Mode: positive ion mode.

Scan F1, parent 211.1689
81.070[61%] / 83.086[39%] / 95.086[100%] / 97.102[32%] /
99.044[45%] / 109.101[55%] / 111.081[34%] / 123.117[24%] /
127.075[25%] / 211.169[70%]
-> C13H23O2+; most likely C13H22O2 as [M+H]+. No structure assigned. tR 345 s.

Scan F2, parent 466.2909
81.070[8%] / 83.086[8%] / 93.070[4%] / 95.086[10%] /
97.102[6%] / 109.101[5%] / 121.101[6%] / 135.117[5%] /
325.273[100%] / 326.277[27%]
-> Assigned ions: 325.273 C20H37O3+, 95.086 C7H11+, 83.086 C6H11+, 81.070 C6H9+. Fragments are those of a lysophosphatidylethanolamine. Mass fits LPE 17:1, C22H44NO7P, as [M+H]+. tR 347 s.

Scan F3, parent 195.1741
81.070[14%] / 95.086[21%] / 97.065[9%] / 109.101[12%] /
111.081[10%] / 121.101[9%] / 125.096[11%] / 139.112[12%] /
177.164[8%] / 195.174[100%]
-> C13H23O+; most likely C13H22O as [M+H]+. No structure assigned. tR 347 s.

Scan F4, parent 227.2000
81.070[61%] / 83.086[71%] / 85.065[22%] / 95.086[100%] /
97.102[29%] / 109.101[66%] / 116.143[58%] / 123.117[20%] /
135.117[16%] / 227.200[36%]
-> C14H27O2+; most likely C14H26O2 as [M+H]+. No structure assigned. tR 347 s.

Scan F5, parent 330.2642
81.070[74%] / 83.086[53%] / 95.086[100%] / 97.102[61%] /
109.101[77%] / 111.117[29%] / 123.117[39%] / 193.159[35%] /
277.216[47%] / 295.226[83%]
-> C18H36NO4+; most likely C18H32O4 as [M+NH4]+. No structure assigned. tR 348 s.

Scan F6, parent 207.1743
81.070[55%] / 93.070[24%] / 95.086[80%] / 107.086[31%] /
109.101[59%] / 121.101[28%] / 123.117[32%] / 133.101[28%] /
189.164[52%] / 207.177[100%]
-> Level 3: related to the [M+H-H2O]+ ion of 2-Methyl-6-methylidene-9-propan-2-yl-11-oxatricyclo[6.2.1.01,5]undecan-8-ol, C=C1CC2(O)OC3(CC2C(C)C)C(C)CCC13, with -C (-12.0000 Da). Ion formula C14H23O+. The link is tentative. tR 348 s.

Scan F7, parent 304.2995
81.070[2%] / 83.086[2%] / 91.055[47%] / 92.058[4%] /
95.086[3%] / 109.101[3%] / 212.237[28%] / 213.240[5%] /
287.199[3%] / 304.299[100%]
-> Assigned ions: 212.237 C14H30N+, 109.101 C8H13+, 95.086 C7H11+, 91.055 C7H7+. Benzododecinium, CCCCCCCCCCCC[N+](C)(C)Cc1ccccc1 or a close isomer (C21H38N, [M]+). Likely class: Benzene and substituted derivatives. tR 348 s.
Possible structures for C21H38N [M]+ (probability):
  Benzododecinium, CCCCCCCCCCCC[N+](C)(C)Cc1ccccc1 0.93
  other 0.07

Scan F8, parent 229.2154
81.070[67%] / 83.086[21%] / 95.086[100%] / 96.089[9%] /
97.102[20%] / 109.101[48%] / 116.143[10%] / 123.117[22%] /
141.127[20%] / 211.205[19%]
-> Fragment formulas: 109.101 C8H13+, 95.086 C7H11+, 83.086 C6H11+, 81.070 C6H9+. C14H29O2+; most likely C14H28O2 as [M+H]+. No structure assigned. tR 353 s.

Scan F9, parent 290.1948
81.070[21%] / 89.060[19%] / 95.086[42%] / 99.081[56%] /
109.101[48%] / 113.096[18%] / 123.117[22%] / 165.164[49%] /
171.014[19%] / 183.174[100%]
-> Fragment formulas: 183.174 C12H23O+, 165.164 C12H21+, 99.081 C6H11O+. C14H28NO5+; most likely C14H24O5 as [M+NH4]+. No structure assigned. tR 355 s.

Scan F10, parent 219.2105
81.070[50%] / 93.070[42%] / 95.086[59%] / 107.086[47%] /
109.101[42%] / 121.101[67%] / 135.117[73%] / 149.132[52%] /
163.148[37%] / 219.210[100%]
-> Composition C16H27+; not identified further. tR 360 s.

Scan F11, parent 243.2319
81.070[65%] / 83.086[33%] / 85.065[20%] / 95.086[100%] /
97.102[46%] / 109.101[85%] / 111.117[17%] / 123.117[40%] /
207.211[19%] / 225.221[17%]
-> Assigned ions: 109.101 C8H13+, 95.086 C7H11+, 81.070 C6H9+. C15H31O2+; most likely C15H30O2 as [M+H]+. No structure assigned. tR 361 s.

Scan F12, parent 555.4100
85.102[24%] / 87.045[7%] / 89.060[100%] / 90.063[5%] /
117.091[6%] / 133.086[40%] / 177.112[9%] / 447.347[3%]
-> C28H59O10+; most likely C28H58O10 as [M+H]+. No structure assigned. Likely class: Organooxygen compounds. tR 363 s.
Possible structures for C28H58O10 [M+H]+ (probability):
  CCCCCCCCCCOCCOCCOCCOCCOCCOCCOCCOCCOCCO 0.47
  CC(C)CCCCCCCOCCOCCOCCOCCOCCOCCOCCOCCOCCO 0.05
  CCCCCCC(CCC)OCCOCCOCCOCCOCCOCCOCCOCCOCCO 0.03
  other 0.45

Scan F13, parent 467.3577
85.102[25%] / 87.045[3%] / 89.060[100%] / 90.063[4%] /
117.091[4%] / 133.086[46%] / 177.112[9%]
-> Composition C24H51O8+; not identified further. Likely class: Organooxygen compounds. tR 366 s.

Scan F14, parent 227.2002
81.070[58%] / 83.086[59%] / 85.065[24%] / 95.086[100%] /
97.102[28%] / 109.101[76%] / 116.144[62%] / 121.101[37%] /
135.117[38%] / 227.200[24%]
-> C14H27O2+; most likely C14H26O2 as [M+H]+. No structure assigned. tR 368 s.

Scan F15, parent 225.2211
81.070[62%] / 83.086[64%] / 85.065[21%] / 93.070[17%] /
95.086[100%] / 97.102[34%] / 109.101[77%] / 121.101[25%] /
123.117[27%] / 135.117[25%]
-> Composition C15H29O+; not identified further. tR 369 s.

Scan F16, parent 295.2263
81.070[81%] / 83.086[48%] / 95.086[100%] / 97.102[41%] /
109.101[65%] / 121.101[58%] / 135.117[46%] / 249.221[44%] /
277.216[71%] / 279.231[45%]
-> Main product ions: 277.216 C18H29O2+, 121.101 C9H13+, 109.101 C8H13+, 95.086 C7H11+, 83.086 C6H11+, 81.070 C6H9+. Composition C18H31O3+; not identified further. tR 369 s.

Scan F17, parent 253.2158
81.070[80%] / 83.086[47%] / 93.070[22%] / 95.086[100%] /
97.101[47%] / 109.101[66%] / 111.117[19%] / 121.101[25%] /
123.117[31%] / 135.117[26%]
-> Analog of FA 20:2; mass difference -56.0626, -C4H8. Likely C16H28O2, observed as [M+H]+. Most simply C4H8 fewer (shorter chain), position undetermined. The scaffold is a hypothesis. tR 371 s.

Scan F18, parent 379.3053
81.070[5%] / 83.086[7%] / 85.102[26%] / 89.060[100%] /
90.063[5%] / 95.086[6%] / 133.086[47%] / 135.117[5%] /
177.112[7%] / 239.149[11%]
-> Assigned ions: 133.086 C6H13O3+, 89.060 C4H9O2+, 85.102 C6H13+. Composition C20H43O6+; not identified further. Likely class: Organooxygen compounds. tR 372 s.

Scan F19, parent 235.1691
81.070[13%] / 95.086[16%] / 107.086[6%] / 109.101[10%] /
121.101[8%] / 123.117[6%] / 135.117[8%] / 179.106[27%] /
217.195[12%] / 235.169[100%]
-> C15H23O2+; most likely C15H22O2 as [M+H]+. No structure assigned. tR 372 s.
Possible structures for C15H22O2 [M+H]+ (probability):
  3,5-Ditert-butyl-4-hydroxybenzaldehyde, CC(C)(C)c1cc(C=O)cc(C(C)(C)C)c1O 0.10
  3,5-Di-tert-butylsalicylaldehyde, CC(C)(C)c1cc(C=O)c(O)c(C(C)(C)C)c1 0.10
  3,5-Di-tert-butylbenzoic acid, CC(C)(C)c1cc(C(=O)O)cc(C(C)(C)C)c1 0.04
  other 0.76

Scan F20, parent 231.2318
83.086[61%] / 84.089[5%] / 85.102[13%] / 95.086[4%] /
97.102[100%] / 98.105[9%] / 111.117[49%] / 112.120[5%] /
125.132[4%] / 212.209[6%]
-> Fragment formulas: 111.117 C8H15+, 97.102 C7H13+, 83.086 C6H11+. C14H31O2+; most likely C14H30O2 as [M+H]+. No structure assigned. tR 373 s.

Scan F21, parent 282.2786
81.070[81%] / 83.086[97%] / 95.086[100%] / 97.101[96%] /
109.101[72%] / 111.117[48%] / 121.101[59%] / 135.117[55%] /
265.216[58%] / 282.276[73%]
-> Tentative: FA 18:1 amide (C18H35NO, [M+H]+). Double-bond position and branching are not determined. Compound class: fatty acid amide. tR 374 s.

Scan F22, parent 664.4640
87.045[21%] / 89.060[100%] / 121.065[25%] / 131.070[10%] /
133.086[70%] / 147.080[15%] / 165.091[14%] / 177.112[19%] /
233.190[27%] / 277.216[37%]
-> Level 3: related to the [M+NH4]+ ion of Nonoxynol-9, CCCCCCCCCc1ccc(OCCOCCOCCOCCOCCOCCOCCOCCOCCO)cc1, with +CH2O (+30.0106 Da). Ion C34H66NO11+, neutral C34H62O11. Treat the relationship as a lead only. tR 374 s.

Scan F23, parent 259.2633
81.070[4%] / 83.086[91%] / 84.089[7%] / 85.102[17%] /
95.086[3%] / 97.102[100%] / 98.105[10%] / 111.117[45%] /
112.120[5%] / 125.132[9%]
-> Fragments: 125.132 C9H17+, 111.117 C8H15+, 97.102 C7H13+, 85.102 C6H13+, 83.086 C6H11+, 81.070 C6H9+. C16H35O2+; most likely C16H34O2 as [M+H]+. No structure assigned. tR 376 s.
Possible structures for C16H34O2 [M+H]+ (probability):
  1,16-Hexadecanediol, OCCCCCCCCCCCCCCCCO 0.12
  hexadecane-1,15-diol, CC(O)CCCCCCCCCCCCCCO 0.05
  hexadecane-1,9-diol, CCCCCCCC(O)CCCCCCCCO (in silico) 0.04
  hexadecane-1,12-diol, CCCCC(O)CCCCCCCCCCCO 0.04
  hexadecane-1,6-diol, CCCCCCCCCCC(O)CCCCCO (in silico) 0.03
  other 0.72

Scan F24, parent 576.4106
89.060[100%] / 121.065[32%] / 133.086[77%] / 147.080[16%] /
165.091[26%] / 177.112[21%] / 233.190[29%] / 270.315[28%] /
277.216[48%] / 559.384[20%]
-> Composition C30H58NO9+; not identified further. tR 376 s.

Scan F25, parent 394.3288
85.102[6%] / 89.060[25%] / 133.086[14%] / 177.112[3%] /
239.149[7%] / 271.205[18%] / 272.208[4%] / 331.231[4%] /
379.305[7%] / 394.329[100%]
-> Composition C22H45NNaO3+; not identified further. Another ion of the same compound would help confirm this. tR 380 s.

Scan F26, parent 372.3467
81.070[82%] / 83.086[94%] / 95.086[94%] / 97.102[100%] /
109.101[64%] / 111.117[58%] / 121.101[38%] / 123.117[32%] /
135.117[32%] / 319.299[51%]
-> Composition C22H46NO3+; not identified further. tR 380 s.

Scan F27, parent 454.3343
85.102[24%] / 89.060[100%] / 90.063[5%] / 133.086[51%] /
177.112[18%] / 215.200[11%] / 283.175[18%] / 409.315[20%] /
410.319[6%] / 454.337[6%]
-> C22H48NO8+; most likely C22H44O8 as [M+NH4]+. No structure assigned. Likely class: Carboxylic acids and derivatives. tR 381 s.
Possible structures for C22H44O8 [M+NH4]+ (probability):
  CCCCCCCCCOCCOCCOCCOCCOCCOCCOC=O (in silico) 0.14
  other 0.86

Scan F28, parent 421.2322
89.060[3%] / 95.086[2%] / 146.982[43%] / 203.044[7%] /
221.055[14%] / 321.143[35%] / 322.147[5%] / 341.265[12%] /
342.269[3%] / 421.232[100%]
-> C18H39NaO7P+; most likely C18H39O7P as [M+Na]+. No structure assigned. Likely class: Organic phosphoric acids and derivatives. tR 382 s.
Possible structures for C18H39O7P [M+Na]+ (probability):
  Tri(butoxyethyl)phosphate, CCCCOCCOP(=O)(OCCOCCCC)OCCOCCCC 0.17
  other 0.83

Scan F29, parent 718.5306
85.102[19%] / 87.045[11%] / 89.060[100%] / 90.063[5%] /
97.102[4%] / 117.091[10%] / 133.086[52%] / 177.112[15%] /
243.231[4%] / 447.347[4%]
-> C35H76NO13+; most likely C35H72O13 as [M+NH4]+. No structure assigned. Likely class: Organooxygen compounds. tR 383 s.
Possible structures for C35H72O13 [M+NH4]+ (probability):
  CCCCCCCCCCCOCCOCCOCCOCCOCCOCCOCCOCCOCCOCCOCCOCCO 0.48
  other 0.52

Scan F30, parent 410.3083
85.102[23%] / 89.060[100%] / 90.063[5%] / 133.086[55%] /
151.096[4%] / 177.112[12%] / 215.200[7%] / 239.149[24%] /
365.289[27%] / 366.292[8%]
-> Fragments: 365.289 C19H41O6+, 239.149 C10H23O6+, 133.086 C6H13O3+, 89.060 C4H9O2+. C20H44NO7+; most likely C20H40O7 as [M+NH4]+. No structure assigned. Likely class: Carboxylic acids and derivatives. tR 383 s.
Possible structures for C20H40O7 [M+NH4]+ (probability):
  CCCCCCCCCOCCOCCOCCOCCOCCOC=O (in silico) 0.14
  other 0.86

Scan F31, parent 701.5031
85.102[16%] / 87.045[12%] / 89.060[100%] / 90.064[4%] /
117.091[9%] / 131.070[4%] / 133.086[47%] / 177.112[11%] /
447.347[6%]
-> C35H73O13+; most likely C35H72O13 as [M+H]+. No structure assigned. Likely class: Organooxygen compounds. tR 386 s.
Possible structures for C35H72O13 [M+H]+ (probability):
  CCCCCCCCCCCOCCOCCOCCOCCOCCOCCOCCOCCOCCOCCOCCOCCO 0.48
  other 0.52

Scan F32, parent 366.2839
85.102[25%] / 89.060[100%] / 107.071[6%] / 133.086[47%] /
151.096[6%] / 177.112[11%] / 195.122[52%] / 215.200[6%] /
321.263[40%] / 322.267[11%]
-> C18H40NO6+; most likely C18H36O6 as [M+NH4]+. No structure assigned. Likely class: Carboxylic acids and derivatives. tR 387 s.

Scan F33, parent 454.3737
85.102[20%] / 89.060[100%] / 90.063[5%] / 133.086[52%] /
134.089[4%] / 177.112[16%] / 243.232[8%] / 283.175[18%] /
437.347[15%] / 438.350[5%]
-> C23H52NO7+; most likely C23H48O7 as [M+NH4]+. No structure assigned. Likely class: Organooxygen compounds. tR 389 s.
Possible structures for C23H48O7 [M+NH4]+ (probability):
  CCCCCCCCCCCOCCOCCOCCOCCOCCOCCO 0.13
  CCCCCCCCCC(C)OCCOCCOCCOCCOCCOCCO (in silico) 0.11
  CCCCCCC(CCCC)OCCOCCOCCOCCOCCOCCO 0.03
  CCCCCCCCC(CC)OCCOCCOCCOCCOCCOCCO (in silico) 0.03
  other 0.70

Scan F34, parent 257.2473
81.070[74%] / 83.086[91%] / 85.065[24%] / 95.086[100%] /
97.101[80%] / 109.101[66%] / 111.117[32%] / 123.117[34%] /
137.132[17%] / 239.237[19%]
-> Fragments: 95.086 C7H11+, 83.086 C6H11+. Composition C16H33O2+; not identified further. tR 390 s.

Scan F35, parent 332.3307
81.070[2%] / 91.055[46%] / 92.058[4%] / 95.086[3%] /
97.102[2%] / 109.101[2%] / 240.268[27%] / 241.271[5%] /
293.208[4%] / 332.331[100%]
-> Fragment formulas: 240.268 C16H34N+, 95.086 C7H11+, 91.055 C7H7+, 81.070 C6H9+. Benzyl-dimethyl-tetradecylammonium, CCCCCCCCCCCCCC[N+](C)(C)Cc1ccccc1 or a close isomer (C23H42N, [M]+). Likely class: Benzene and substituted derivatives. tR 392 s.
Possible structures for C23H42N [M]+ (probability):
  Benzyl-dimethyl-tetradecylammonium, CCCCCCCCCCCCCC[N+](C)(C)Cc1ccccc1 0.91
  other 0.09

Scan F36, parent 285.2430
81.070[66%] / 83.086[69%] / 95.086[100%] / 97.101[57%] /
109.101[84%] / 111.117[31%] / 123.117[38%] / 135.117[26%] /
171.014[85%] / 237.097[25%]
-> Assigned ions: 109.101 C8H13+, 95.086 C7H11+. Composition C17H33O3+; not identified further. tR 392 s.

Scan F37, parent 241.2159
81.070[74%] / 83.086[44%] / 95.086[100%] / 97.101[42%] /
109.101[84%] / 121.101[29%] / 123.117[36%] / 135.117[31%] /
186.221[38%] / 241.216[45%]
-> Composition C15H29O2+; not identified further. tR 394 s.

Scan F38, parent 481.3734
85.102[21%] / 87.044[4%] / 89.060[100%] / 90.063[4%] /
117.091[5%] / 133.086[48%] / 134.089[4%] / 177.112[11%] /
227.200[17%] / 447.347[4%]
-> C25H53O8+; most likely C25H52O8 as [M+H]+. No structure assigned. Likely class: Organooxygen compounds. tR 395 s.
Possible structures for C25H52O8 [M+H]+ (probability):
  CCCCCCCCCCCOCCOCCOCCOCCOCCOCCOCCO 0.34
  other 0.66

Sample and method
Acquired on: Q Exactive
Study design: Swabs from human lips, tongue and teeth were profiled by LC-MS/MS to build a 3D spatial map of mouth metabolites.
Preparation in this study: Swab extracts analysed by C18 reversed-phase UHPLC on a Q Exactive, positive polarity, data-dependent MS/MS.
Run type: standard
Method: C18 RP-UHPLC, Q Exactive, positive mode
Title: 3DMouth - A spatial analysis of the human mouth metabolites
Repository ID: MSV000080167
